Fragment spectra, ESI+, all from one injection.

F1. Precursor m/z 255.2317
strong (>30%): 81.0701 [C6H9+] 83.0857 [C6H11+] 85.1013 [C6H13+] 93.0698 [C7H9+] 95.0855 [C7H11+] 97.0647 [C6H9O+] 97.1013 [C7H13+] 107.0856 [C8H11+] 109.1014 [C8H13+] 121.1012 [C9H13+] 123.1170 [C9H15+] 125.0961 [C8H13O+] 135.1167 [C10H15+] 139.1118 [C9H15O+] 149.1324 163.1481 173.0826 175.0977 214.1094 215.1077 219.2106 [C16H27+ loss of 2 H2O] 237.2213 [C16H29O+ loss of H2O]
Assignment: Composition C16H31O2+; not identified further. Likely class: Fatty Acyls. Elutes at 581 s.

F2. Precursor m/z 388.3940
strong (>30%): 91.0542 [C7H7+] 388.3937 [C27H50N+ (precursor)]
medium (5-30%): 296.3304 [C20H42N+ loss of C7H8] 297.3339
weak (<5%): 92.0575
Assignment: N-Benzyldimethylstearyl ammonium, CCCCCCCCCCCCCCCCCC[N+](C)(C)Cc1ccccc1 or a close isomer (C27H50N, [M]+). Elutes at 581 s.
Candidates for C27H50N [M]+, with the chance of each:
N-Benzyldimethylstearyl ammonium, CCCCCCCCCCCCCCCCCC[N+](C)(C)Cc1ccccc1 (96%)
something else (4%)

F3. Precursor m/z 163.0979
strong (>30%): 81.0449 [C4H5N2+ loss of C4H6N2] 82.0527 122.0713 [C6H8N3+ loss of C2H3N] 123.0789 [C6H9N3+•] 136.0869 [C7H10N3+ loss of HCN] 163.0978 [C8H11N4+ (precursor)]
medium (5-30%): 80.0370 83.0605 [C4H7N2+ loss of C4H4N2] 95.0603 [C5H7N2+ loss of C3H4N2] 97.0760 [C5H9N2+ loss of C3H2N2] 98.0713 [C4H8N3+ loss of C4H3N] 121.0634 121.0760 [C7H9N2+ loss of CH2N2] 124.0879 [C6H10N3+ loss of C2HN] 140.0818
weak (<5%): 83.0559 107.0603 110.0714 120.0556 [C6H6N3+ loss of C2H5N] 137.0908 146.0710 148.0867
Assignment: Composition C8H11N4+; not identified further. Elutes at 582 s.

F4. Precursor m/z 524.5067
strong (>30%): 250.2527 [C17H32N+] 264.2682 [C18H34N+]
medium (5-30%): 81.0700 [C6H9+] 82.0653 [C5H8N+] 95.0855 [C7H11+] 238.2531 [C16H32N+] 251.2562 252.2689 [C17H34N+] 265.2716 268.2630 [C17H34NO+] 268.2989 [C18H38N+] 278.2836 [C19H36N+] 282.2783 [C18H36NO+] 296.3301 [C20H42N+] 506.4891
weak (<5%): 83.0857 97.1012 109.1013 [C8H13+] 121.1011 236.2370 269.1872 507.4921
Assignment: Cer 33:1;O2, C33H65NO3, [M+H]+; ceramide by its class-specific fragments. Elutes at 582 s.

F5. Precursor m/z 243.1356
strong (>30%): 161.0822 [C8H9N4+ loss of C4H6N2] 179.0927 202.1086 [C10H12N5+ loss of C2H3N] 220.1194 243.1356 [C12H15N6+ (precursor)]
medium (5-30%): 120.0557 [C6H6N3+] 134.0709 [C7H8N3+] 136.0869 [C7H10N3+] 162.0891 203.1134 221.1225
weak (<5%): 81.0454 95.0612 97.0771 109.0771 110.0723 122.0727 124.0879 149.0841 163.0998 175.1001 202.0822
Assignment: Composition C12H15N6+; not identified further. Another ion of the same compound would help confirm this. Elutes at 583 s.

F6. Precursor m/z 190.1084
strong (>30%): 149.0821 [C7H9N4+ loss of C2H3N]
medium (5-30%): 80.0496 [C5H6N+] 107.0603 [C6H7N2+ loss of C3H5N3] 108.0558 [C5H6N3+ loss of C4H6N2] 124.0869 [C6H10N3+ loss of C3H2N2] 148.0867 [C8H10N3+ loss of CH2N2] 150.0871 190.1078 [C9H12N5+ (precursor)]
weak (<5%): 81.0449 83.0604 85.0397 109.0760 110.0713 [C5H8N3+ loss of C4H4N2] 122.0712 [C6H8N3+ loss of C3H4N2] 132.0556 150.1025 151.0983 163.0977 167.0065 173.0820 [C9H9N4+ loss of NH3] 175.0978
Assignment: Composition C9H12N5+; not identified further. Elutes at 583 s.

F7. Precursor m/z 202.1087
strong (>30%): 161.0822 [C8H9N4+ loss of C2H3N]
medium (5-30%): 93.0447 [C5H5N2+] 120.0556 [C6H6N3+ loss of C4H6N2] 162.0868 179.0927 202.1085 [C10H12N5+ (precursor)]
weak (<5%): 79.0293 [C4H3N2+] 95.0603 119.0604 121.0642 134.0713
Assignment: Composition C10H12N5+; not identified further. Elutes at 584 s.

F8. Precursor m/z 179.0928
strong (>30%): 137.0821 [C6H9N4+ loss of C2H2O]
medium (5-30%): 81.0448 [C4H5N2+ loss of C4H6N2O] 95.0604 [C5H7N2+ loss of C3H4N2O] 96.0555 [C4H6N3+ loss of C4H5NO] 110.0713 [C5H8N3+ loss of C3H3NO] 120.0557 [C6H6N3+ loss of C2H5NO] 122.0712 [C6H8N3+ loss of C2H3NO] 136.0870 [C7H10N3+ loss of HNCO] 138.0859 138.1021 161.0598 161.0818 [C8H9N4+ loss of H2O] 179.0927 [C8H11N4O+ (precursor)]
weak (<5%): 97.0397 97.0760 99.0551 112.0869 124.0869 133.0647 138.0662 [C6H8N3O+ loss of C2H3N] 139.0977 141.0657
Assignment: Composition C8H11N4O+; not identified further. Elutes at 584 s.

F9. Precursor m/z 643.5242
strong (>30%): 643.5274 [C39H72NaO5+ (precursor)]
weak (<5%): 81.0707 [C6H9+] 83.0865 [C6H11+] 85.1019 [C6H13+] 93.0709 [C7H9+] 95.0865 [C7H11+] 97.1018 [C7H13+] 107.9661 109.0955 109.1023 [C8H13+] 121.1019 [C9H13+] 123.1184 165.8710 339.2962 341.3082 343.3375 [C25H43+] 361.2764 [C23H37O3+] 376.8354 447.3568 576.5060 602.5477 608.5751
Assignment: C39H72NaO5+; most likely C39H72O5 as [M+Na]+. No structure assigned. Likely class: Glycerolipids. Elutes at 585 s.

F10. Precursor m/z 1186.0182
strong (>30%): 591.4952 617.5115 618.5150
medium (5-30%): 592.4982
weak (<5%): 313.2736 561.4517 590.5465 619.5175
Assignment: No annotation. Elutes at 586 s.

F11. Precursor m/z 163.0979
strong (>30%): 81.0449 [C4H5N2+ loss of C4H6N2] 82.0527 122.0713 [C6H8N3+ loss of C2H3N] 123.0795 [C6H9N3+•] 136.0869 [C7H10N3+ loss of HCN] 163.0979 [C8H11N4+ (precursor)]
medium (5-30%): 80.0371 83.0606 [C4H7N2+ loss of C4H4N2] 95.0604 [C5H7N2+ loss of C3H4N2] 97.0761 [C5H9N2+ loss of C3H2N2] 98.0714 [C4H8N3+ loss of C4H3N] 121.0635 121.0762 [C7H9N2+ loss of CH2N2] 124.0883 140.0818
weak (<5%): 83.0560 99.0554 107.0603 120.0557 [C6H6N3+ loss of C2H5N] 137.0909 146.0711 148.0869
Assignment: Composition C8H11N4+; not identified further. Elutes at 588 s.

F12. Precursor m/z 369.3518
strong (>30%): 81.0701 [C6H9+] 95.0856 [C7H11+] 109.1013 [C8H13+] 135.1168 [C10H15+] 147.1169 [C11H15+] 161.1326 [C12H17+] 369.3511 [C27H45+ (precursor)]
medium (5-30%): 83.0857 [C6H11+] 93.0700 [C7H9+] 97.1012 [C7H13+] 105.0700 [C8H9+] 107.0856 [C8H11+] 119.0856 [C9H11+] 121.1012 [C9H13+] 123.1168 [C9H15+] 133.1012 [C10H13+] 149.1326 [C11H17+] 175.1482 [C13H19+] 189.1637 [C14H21+] 215.1797 [C16H23+] 243.2108 [C18H27+] 324.3254
Assignment: Composition C27H45+; not identified further. Elutes at 589 s.

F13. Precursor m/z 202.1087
strong (>30%): 161.0823 [C8H9N4+ loss of C2H3N]
medium (5-30%): 93.0448 [C5H5N2+] 120.0557 [C6H6N3+ loss of C4H6N2] 162.0872 179.0928 202.1087 [C10H12N5+ (precursor)]
weak (<5%): 79.0293 [C4H3N2+] 95.0604 119.0604 121.0642 134.0713 [C7H8N3+ loss of C3H4N2] 136.0870 175.0982
Assignment: Composition C10H12N5+; not identified further. Elutes at 590 s.

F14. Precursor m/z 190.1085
strong (>30%): 149.0822 [C7H9N4+ loss of C2H3N]
medium (5-30%): 80.0497 [C5H6N+] 107.0605 [C6H7N2+ loss of C3H5N3] 108.0560 [C5H6N3+ loss of C4H6N2] 124.0870 [C6H10N3+ loss of C3H2N2] 148.0869 [C8H10N3+ loss of CH2N2] 150.0869 190.1080 [C9H12N5+ (precursor)]
weak (<5%): 81.0450 83.0605 85.0398 109.0762 110.0713 122.0713 [C6H8N3+ loss of C3H4N2] 132.0558 150.1025 151.0976 163.0980 167.0068 167.0553 173.0824 [C9H9N4+ loss of NH3] 175.0984
Assignment: Composition C9H12N5+; not identified further. Elutes at 590 s.

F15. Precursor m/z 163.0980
strong (>30%): 81.0449 [C4H5N2+ loss of C4H6N2] 82.0527 122.0714 [C6H8N3+ loss of C2H3N] 123.0796 [C6H9N3+•] 136.0870 [C7H10N3+ loss of HCN] 163.0979 [C8H11N4+ (precursor)]
medium (5-30%): 80.0371 83.0606 [C4H7N2+ loss of C4H4N2] 95.0604 [C5H7N2+ loss of C3H4N2] 97.0761 [C5H9N2+ loss of C3H2N2] 98.0713 [C4H8N3+ loss of C4H3N] 121.0635 121.0761 [C7H9N2+ loss of CH2N2] 124.0883 140.0818
weak (<5%): 83.0560 107.0604 120.0557 137.0909 148.0870
Assignment: Composition C8H11N4+; not identified further. Elutes at 594 s.

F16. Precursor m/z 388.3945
strong (>30%): 91.0543 [C7H7+] 388.3939 [C27H50N+ (precursor)]
medium (5-30%): 296.3305 [C20H42N+ loss of C7H8] 297.3340
weak (<5%): 92.0576
Assignment: N-Benzyldimethylstearyl ammonium, CCCCCCCCCCCCCCCCCC[N+](C)(C)Cc1ccccc1 or a close isomer (C27H50N, [M]+). Elutes at 594 s.
Candidates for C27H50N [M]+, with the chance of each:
N-Benzyldimethylstearyl ammonium, CCCCCCCCCCCCCCCCCC[N+](C)(C)Cc1ccccc1 (96%)
something else (4%)

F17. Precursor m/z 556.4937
strong (>30%): 285.2419 [C17H33O3+] 311.2576 [C19H35O3+]
medium (5-30%): 81.0701 [C6H9+] 83.0857 [C6H11+] 85.1013 [C6H13+] 93.0700 [C7H9+] 95.0856 [C7H11+] 97.1013 [C7H13+] 109.1012 [C8H13+] 111.0805 [C7H11O+] 121.1012 [C9H13+] 123.1168 [C9H15+] 135.1169 [C10H15+] 211.2056 [C14H27O+] 283.2268 [C17H31O3+] 286.2453 299.2571 [C18H35O3+] 312.2614 313.2729 [C19H37O3+] 314.2766 521.4564 [C33H61O4+ loss of H2O + NH3] 522.4597
Assignment: DG 14:0_16:1, C33H62O5, [M+NH4]+; diacylglycerol by its class-specific fragments. Elutes at 595 s.

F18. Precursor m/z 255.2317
strong (>30%): 81.0700 [C6H9+] 83.0857 [C6H11+] 85.1013 [C6H13+] 93.0698 [C7H9+] 95.0856 [C7H11+] 97.0649 [C6H9O+] 97.1013 [C7H13+] 107.0867 [C8H11+] 109.1012 [C8H13+] 121.1012 [C9H13+] 123.1169 [C9H15+] 125.0963 [C8H13O+] 135.1167 [C10H15+] 139.1134 149.1329 153.1279 [C10H17O+] 163.1480 173.0847 214.1093 215.1077 219.2108 [C16H27+ loss of 2 H2O] 237.2212 [C16H29O+ loss of H2O]
Assignment: Composition C16H31O2+; not identified further. Elutes at 595 s.

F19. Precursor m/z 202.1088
strong (>30%): 161.0822 [C8H9N4+ loss of C2H3N]
medium (5-30%): 93.0448 [C5H5N2+] 120.0556 [C6H6N3+ loss of C4H6N2] 162.0867 179.0927 202.1087 [C10H12N5+ (precursor)]
weak (<5%): 79.0293 [C4H3N2+] 95.0604 119.0604 121.0643 134.0712 [C7H8N3+ loss of C3H4N2]
Assignment: Composition C10H12N5+; not identified further. Elutes at 596 s.

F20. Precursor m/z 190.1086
strong (>30%): 149.0822 [C7H9N4+ loss of C2H3N]
medium (5-30%): 80.0505 [C5H6N+] 107.0604 [C6H7N2+ loss of C3H5N3] 108.0563 [C5H6N3+ loss of C4H6N2] 124.0869 [C6H10N3+ loss of C3H2N2] 148.0869 [C8H10N3+ loss of CH2N2] 150.0869 190.1077 [C9H12N5+ (precursor)]
weak (<5%): 81.0459 83.0614 85.0406 95.0605 108.0642 109.0762 110.0713 122.0713 [C6H8N3+ loss of C3H4N2] 132.0557 150.1026 163.0980 167.0067 173.0822 [C9H9N4+ loss of NH3]
Assignment: Composition C9H12N5+; not identified further. Elutes at 596 s.

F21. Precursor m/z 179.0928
strong (>30%): 137.0822 [C6H9N4+ loss of C2H2O]
medium (5-30%): 81.0449 [C4H5N2+ loss of C4H6N2O] 95.0604 [C5H7N2+ loss of C3H4N2O] 96.0556 [C4H6N3+ loss of C4H5NO] 110.0714 [C5H8N3+ loss of C3H3NO] 120.0557 [C6H6N3+ loss of C2H5NO] 122.0713 [C6H8N3+ loss of C2H3NO] 136.0871 [C7H10N3+ loss of HNCO] 138.0863 138.1022 139.0976 161.0600 161.0817 [C8H9N4+ loss of H2O] 179.0929 [C8H11N4O+ (precursor)]
weak (<5%): 97.0397 [C4H5N2O+ loss of C4H6N2] 97.0761 [C5H9N2+ loss of C3H2N2O] 99.0553 112.0870 124.0871 134.0712 138.0662 [C6H8N3O+ loss of C2H3N] 139.0614
Assignment: Composition C8H11N4O+; not identified further. Elutes at 596 s.

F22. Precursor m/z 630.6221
strong (>30%): 264.2684 [C18H34N+] 390.3726 [C26H48NO+] 612.6075 [C42H78NO+ loss of H2O] 613.6112 630.6205 [C42H80NO2+ (precursor)]
medium (5-30%): 79.0545 [C6H7+] 81.0701 [C6H9+] 83.0856 [C6H11+] 93.0700 [C7H9+] 95.0856 [C7H11+] 97.1013 [C7H13+] 107.0856 [C8H11+] 109.1013 [C8H13+] 121.1013 [C9H13+] 135.1170 [C10H15+] 265.2734 311.2094 377.2640 391.3770 547.4463 611.5961 614.6223
Assignment: [M+H-H2O]+ of Cer 18:1;O2/24:1, C42H81NO3 (rule-based lipid annotation). Elutes at 597 s.

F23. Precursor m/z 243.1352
strong (>30%): 161.0823 [C8H9N4+ loss of C4H6N2] 179.0929 202.1088 [C10H12N5+ loss of C2H3N] 220.1196
medium (5-30%): 110.0714 [C5H8N3+] 120.0557 [C6H6N3+] 122.0716 [C6H8N3+] 134.0714 [C7H8N3+] 136.0871 [C7H10N3+] 162.0889 163.0978 [C8H11N4+ loss of C4H4N2] 203.1147 221.1226 243.1357 [C12H15N6+ (precursor)]
weak (<5%): 81.0457 [C4H5N2+] 95.0613 [C5H7N2+] 97.0770 135.0679 149.0841 175.1004 180.0986 201.1161
Assignment: Composition C12H15N6+; not identified further. Another ion of the same compound would help confirm this. Elutes at 598 s.

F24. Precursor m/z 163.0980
strong (>30%): 81.0449 [C4H5N2+ loss of C4H6N2] 82.0527 122.0714 [C6H8N3+ loss of C2H3N] 123.0796 [C6H9N3+•] 136.0870 [C7H10N3+ loss of HCN] 163.0979 [C8H11N4+ (precursor)]
medium (5-30%): 80.0371 83.0605 [C4H7N2+ loss of C4H4N2] 95.0604 [C5H7N2+ loss of C3H4N2] 97.0761 [C5H9N2+ loss of C3H2N2] 98.0714 [C4H8N3+ loss of C4H3N] 121.0635 124.0880 [C6H10N3+ loss of C2HN] 140.0818
weak (<5%): 107.0604 110.0713 120.0557 121.0761 [C7H9N2+ loss of CH2N2] 137.0909 148.0868
Assignment: Composition C8H11N4+; not identified further. Elutes at 600 s.

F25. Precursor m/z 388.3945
strong (>30%): 91.0543 [C7H7+] 388.3940 [C27H50N+ (precursor)]
medium (5-30%): 296.3304 [C20H42N+ loss of C7H8] 297.3336
weak (<5%): 92.0577
Assignment: N-Benzyldimethylstearyl ammonium, CCCCCCCCCCCCCCCCCC[N+](C)(C)Cc1ccccc1 or a close isomer (C27H50N, [M]+). Elutes at 600 s.
Candidates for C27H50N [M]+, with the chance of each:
N-Benzyldimethylstearyl ammonium, CCCCCCCCCCCCCCCCCC[N+](C)(C)Cc1ccccc1 (96%)
something else (4%)

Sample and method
Organisms in the study include: Homo sapiens, Propionibacterium acnes
Instrument: Q Exactive
Preparation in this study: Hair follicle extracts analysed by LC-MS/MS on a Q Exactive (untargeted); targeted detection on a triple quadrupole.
Dataset: hair follicles propimycin detection
